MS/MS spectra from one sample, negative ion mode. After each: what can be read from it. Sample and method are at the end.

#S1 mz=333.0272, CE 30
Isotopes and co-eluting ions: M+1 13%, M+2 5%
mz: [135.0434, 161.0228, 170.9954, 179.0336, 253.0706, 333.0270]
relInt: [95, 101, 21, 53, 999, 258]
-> Likely formula C12H14O9S ([M-H]-, ion C12H13O9S-). Eluted at 1.4 min.
Peak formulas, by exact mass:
333.0270 C12H13O9S- (precursor)
253.0706 C12H13O6- (loss of SO3)
179.0336 C9H7O4- (loss of C3H6O5S)
161.0228 C9H5O3- (loss of C3H8O6S)
135.0434 C8H7O2- (loss of C4H6O7S)
Ranked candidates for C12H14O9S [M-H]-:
0.07 O=C(C=Cc1ccc(O)c(O)c1)OCC(CO)OS(=O)(=O)O (in silico)
0.05 O=C(C=Cc1ccc(O)c(O)c1)OCC(O)COS(=O)(=O)O (in silico)
0.88 other

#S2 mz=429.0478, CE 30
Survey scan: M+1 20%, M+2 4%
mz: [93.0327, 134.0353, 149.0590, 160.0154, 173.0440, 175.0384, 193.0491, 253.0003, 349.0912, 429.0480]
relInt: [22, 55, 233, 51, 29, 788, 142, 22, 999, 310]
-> Likely formula C17H18O11S ([M-H]-, ion C17H17O11S-). Eluted at 1.4 min.
Peak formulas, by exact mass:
429.0480 C17H17O11S- (precursor)
349.0912 C17H17O8- (loss of SO3)
193.0491 C10H9O4-
175.0384 C10H7O3-
149.0590 C9H9O2-
Ranked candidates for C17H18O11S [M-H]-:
0.13 COc1cc(C=CC(=O)OC2CC3(O)CC(OC3=O)C2O)ccc1OS(=O)(=O)O (in silico)
0.04 COc1cc(C=CC(=O)OC2C(O)CC3(O)CC2OC3=O)ccc1OS(=O)(=O)O (in silico)
0.03 COc1cc(C=CC(=O)OC2CC(C(=O)O)=CC(O)C2OS(=O)(=O)O)ccc1O (in silico)
0.80 other

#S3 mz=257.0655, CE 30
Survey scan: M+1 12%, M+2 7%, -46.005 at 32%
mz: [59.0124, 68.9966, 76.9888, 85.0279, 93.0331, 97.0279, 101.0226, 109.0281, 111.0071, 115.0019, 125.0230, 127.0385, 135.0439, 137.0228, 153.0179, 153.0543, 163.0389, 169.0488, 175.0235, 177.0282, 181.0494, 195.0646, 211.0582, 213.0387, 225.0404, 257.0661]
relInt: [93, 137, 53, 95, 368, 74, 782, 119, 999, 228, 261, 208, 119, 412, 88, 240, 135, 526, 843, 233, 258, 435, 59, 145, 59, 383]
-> The ion is C11H13O7-. Eluted at 1.5 min.
Peak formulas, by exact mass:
257.0661 C11H13O7- (precursor)
213.0387 C9H9O6- (loss of C2H4O)
211.0582 C10H11O5- (loss of CH2O2)
195.0646 C10H11O4- (loss of CH2O3)
181.0494 C9H9O4- (loss of C2H4O3)
175.0235 C6H7O6- (loss of C5H6O)
169.0488 C8H9O4- (loss of C3H4O3)
163.0389 C9H7O3- (loss of C2H6O4)
153.0543 C8H9O3- (loss of C3H4O4)
153.0179 C7H5O4- (loss of C4H8O3)
137.0228 C7H5O3- (loss of C4H8O4)
135.0439 C8H7O2- (loss of C3H6O5)
127.0385 C6H7O3- (loss of C5H6O4)
125.0230 C6H5O3- (loss of C5H8O4)
115.0019 C4H3O4- (loss of C7H10O3)
111.0071 C5H3O3- (loss of C6H10O4)
109.0281 C6H5O2- (loss of C5H8O5)
101.0226 C4H5O3- (loss of C7H8O4)
97.0279 C5H5O2- (loss of C6H8O5)
93.0331 C6H5O- (loss of C5H8O6)
85.0279 C4H5O2- (loss of C7H8O5)
68.9966 C3HO2- (loss of C8H12O5)
59.0124 C2H3O2- (loss of C9H10O5)

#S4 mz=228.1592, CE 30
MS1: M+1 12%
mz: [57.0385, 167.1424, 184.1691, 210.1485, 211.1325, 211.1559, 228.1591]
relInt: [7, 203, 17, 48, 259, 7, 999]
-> Likely formula C12H23NO3 ([M-H]-, ion C12H22NO3-). Eluted at 1.5 min.
Peak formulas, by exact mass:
228.1591 C12H22NO3- (precursor)
211.1325 C12H19O3- (loss of NH3)
210.1485 C12H20NO2- (loss of H2O)
184.1691 C11H22NO- (loss of CO2)
167.1424 C11H19O- (loss of CH3NO2)
Ranked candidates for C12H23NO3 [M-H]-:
0.12 12-amino-12-oxododecanoic acid, NC(=O)CCCCCCCCCCC(=O)O (in silico)
0.88 other

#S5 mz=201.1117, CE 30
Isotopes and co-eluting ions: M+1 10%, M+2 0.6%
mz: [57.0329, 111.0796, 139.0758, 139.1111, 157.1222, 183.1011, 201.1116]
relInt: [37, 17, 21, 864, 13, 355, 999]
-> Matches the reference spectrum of Sebacic acid. Formula C10H18O4, ion [M-H]-, structure C(CCCCCCC(=O)O)CC(=O)O. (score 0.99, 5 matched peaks). Eluted at 1.5 min.
Peak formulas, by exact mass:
201.1116 C10H17O4- (precursor)
183.1011 C10H15O3- (loss of H2O)
157.1222 C9H17O2- (loss of CO2)
139.1111 C9H15O- (loss of CH2O3)
111.0796 C7H11O- (loss of C3H6O3)
57.0329 C3H5O- (loss of C7H12O3)

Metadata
Organism: Homo sapiens
Mass spectrometer: Thermo Q Exactive Plus Orbitrap
Study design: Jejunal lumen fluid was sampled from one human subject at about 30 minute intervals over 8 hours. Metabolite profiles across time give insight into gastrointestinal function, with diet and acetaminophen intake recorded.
Run details: method: HILIC, negative mode; material: jejunum lumen supernatant; time: time point 8; factor: Time point 8
Title: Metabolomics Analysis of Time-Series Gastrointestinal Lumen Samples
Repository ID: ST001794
